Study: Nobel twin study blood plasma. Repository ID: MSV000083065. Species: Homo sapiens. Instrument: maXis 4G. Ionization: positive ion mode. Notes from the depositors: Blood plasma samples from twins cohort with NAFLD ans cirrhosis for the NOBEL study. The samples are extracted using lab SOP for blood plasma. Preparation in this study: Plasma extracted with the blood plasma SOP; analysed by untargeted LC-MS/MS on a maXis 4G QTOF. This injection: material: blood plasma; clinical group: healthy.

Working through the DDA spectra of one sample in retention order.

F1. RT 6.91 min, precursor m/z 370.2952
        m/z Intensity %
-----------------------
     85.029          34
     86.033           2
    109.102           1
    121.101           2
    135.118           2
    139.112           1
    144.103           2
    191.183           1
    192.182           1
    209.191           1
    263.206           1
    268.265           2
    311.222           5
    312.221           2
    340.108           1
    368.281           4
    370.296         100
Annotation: [M+H]+ of CAR 14:1, C21H39NO4 (rule-based lipid annotation).

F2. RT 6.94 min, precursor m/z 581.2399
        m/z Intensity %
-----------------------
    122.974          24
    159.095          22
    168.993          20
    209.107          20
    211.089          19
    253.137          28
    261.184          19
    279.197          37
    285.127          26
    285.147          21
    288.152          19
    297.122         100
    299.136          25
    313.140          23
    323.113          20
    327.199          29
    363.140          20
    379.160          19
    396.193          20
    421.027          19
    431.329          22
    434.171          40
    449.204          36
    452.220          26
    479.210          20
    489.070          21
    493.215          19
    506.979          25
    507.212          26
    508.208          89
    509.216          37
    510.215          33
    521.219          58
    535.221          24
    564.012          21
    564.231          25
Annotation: Unassigned.

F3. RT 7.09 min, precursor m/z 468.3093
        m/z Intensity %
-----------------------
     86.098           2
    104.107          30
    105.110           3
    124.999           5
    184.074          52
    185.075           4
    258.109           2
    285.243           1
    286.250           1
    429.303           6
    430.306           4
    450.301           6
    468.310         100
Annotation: LPC 14:0, C22H46NO7P, [M+H]+; lysophosphatidylcholine by its class-specific fragments. The spectrum gives chain length, not branching or attachment site.

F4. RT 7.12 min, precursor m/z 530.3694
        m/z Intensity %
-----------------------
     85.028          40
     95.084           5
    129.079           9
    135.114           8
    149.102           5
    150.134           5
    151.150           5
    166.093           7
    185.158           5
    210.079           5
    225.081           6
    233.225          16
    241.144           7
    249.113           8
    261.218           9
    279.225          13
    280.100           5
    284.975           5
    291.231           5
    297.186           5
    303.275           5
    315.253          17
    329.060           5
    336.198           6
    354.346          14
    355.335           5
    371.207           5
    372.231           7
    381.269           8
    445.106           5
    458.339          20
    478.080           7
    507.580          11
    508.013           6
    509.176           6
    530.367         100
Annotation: Not annotated.

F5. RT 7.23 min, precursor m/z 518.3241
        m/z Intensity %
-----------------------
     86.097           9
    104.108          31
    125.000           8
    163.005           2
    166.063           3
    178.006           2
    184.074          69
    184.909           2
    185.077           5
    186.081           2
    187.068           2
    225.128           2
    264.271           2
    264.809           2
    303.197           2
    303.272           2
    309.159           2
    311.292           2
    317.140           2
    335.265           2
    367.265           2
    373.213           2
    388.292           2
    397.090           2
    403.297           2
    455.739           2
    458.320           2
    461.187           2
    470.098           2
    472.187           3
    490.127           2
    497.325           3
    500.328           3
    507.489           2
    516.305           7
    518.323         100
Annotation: [M+H]+ of LPC 18:3, C26H48NO7P (rule-based lipid annotation).

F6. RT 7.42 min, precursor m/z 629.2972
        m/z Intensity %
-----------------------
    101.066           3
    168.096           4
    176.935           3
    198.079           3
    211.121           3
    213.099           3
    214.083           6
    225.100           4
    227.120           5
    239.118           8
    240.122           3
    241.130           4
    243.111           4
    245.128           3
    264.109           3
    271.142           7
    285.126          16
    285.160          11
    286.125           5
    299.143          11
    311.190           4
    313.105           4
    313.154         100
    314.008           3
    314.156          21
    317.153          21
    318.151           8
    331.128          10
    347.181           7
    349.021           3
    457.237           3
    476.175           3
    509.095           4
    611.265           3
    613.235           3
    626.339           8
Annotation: No annotation.

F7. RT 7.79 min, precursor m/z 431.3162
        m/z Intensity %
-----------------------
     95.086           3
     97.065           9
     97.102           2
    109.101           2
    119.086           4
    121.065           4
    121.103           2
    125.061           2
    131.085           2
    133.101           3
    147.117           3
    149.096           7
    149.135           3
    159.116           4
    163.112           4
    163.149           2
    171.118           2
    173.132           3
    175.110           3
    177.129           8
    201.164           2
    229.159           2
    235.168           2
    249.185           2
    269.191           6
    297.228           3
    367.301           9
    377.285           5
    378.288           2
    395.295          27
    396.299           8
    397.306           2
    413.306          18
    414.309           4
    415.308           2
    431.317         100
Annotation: Fragment formulas: 413.306 C27H41O3+, 395.295 C27H39O2+, 367.301 C26H39O+, 177.129 C12H17O+, 149.096 C10H13O+, 97.065 C6H9O+. [M+H]+ of C27H42O4; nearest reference CC(CCCC(C)C1CCC2C3C(O)CC4=CC(=O)CCC4(C)C3CCC12C)C(=O)O, or a close isomer.

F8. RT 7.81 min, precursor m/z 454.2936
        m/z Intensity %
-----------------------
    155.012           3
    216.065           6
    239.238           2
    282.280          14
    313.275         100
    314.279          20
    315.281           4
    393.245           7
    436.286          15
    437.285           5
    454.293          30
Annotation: Fragments are those of a lysophosphatidylethanolamine. Mass fits LPE 16:0, C21H44NO7P, as [M+H]+. Branching and the place of the chain on the backbone are not determined.

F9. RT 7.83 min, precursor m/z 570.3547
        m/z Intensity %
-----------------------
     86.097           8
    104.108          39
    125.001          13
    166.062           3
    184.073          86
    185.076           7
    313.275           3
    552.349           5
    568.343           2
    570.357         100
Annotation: Level 3: LPC 22:5 | C30H52NO7P | [M+H]+.

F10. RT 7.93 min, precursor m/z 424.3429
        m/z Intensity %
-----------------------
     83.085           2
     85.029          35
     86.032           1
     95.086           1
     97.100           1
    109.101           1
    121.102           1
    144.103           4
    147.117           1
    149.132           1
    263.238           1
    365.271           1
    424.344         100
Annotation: The ion is C25H46NO4+. (p = 1.00)

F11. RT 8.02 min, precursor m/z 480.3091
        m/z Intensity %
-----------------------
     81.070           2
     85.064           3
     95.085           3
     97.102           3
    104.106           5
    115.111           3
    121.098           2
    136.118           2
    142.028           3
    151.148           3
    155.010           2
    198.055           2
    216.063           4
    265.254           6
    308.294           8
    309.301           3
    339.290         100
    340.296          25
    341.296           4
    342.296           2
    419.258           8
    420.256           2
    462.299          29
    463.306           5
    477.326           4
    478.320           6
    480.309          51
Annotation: Level 3: LPE 18:1 | C23H46NO7P | [M+H]+.

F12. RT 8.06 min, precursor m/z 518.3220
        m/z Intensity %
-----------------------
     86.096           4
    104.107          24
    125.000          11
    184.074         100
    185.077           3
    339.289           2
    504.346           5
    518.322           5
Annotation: Fragments: 184.074 C5H15NO4P+, 104.107 C5H14NO+. [M+H]+ of LPC 18:3, C26H48NO7P (rule-based lipid annotation). Double-bond position and branching are not determined.

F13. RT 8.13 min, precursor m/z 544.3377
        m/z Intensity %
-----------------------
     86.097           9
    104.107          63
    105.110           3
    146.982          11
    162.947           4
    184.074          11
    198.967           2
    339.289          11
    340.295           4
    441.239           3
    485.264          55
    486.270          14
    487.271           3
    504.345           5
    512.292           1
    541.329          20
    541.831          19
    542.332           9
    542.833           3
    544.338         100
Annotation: Ion C26H52NNaO7P+, likely [M+Na]+ of C26H52NO7P; structure open. Likely class: Glycerophospholipids. (p = 0.97)

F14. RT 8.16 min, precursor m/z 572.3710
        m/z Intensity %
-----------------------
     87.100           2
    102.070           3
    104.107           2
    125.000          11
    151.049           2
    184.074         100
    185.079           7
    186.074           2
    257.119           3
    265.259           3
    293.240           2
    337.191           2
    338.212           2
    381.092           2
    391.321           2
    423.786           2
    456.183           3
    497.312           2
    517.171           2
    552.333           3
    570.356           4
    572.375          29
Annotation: LPC 22:4, C30H54NO7P, [M+H]+; lysophosphatidylcholine by its class-specific fragments.

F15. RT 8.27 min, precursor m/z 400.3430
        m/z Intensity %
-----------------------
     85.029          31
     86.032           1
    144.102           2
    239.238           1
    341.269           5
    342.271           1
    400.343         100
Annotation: Lipid: CAR 16:0 (C23H45NO4, [M+H]+). Branching and the place of the chain on the backbone are not determined.

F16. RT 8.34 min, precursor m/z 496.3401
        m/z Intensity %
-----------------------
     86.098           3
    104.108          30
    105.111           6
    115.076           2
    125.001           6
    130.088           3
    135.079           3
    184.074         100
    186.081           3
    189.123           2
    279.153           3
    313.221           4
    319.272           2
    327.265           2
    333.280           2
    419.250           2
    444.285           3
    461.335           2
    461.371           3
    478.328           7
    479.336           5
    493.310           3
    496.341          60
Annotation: Level 3: LPC 16:0 | C24H50NO7P | [M+H]+. The spectrum gives chain length, not branching or attachment site.

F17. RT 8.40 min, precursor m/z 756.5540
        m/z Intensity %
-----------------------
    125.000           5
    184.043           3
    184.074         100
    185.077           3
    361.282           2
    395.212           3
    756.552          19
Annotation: phosphatidylcholine; PC 34:3; C42H78NO8P; [M+H]+.

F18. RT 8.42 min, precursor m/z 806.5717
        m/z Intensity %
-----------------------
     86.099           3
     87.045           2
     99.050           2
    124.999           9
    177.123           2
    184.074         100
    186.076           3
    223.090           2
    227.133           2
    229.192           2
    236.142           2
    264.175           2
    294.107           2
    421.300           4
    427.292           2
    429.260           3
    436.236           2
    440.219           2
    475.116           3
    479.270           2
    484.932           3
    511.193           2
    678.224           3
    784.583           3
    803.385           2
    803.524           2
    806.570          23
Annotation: Fragments are those of a phosphatidylcholine. Mass fits PC 38:6, C46H80NO8P, as [M+H]+.
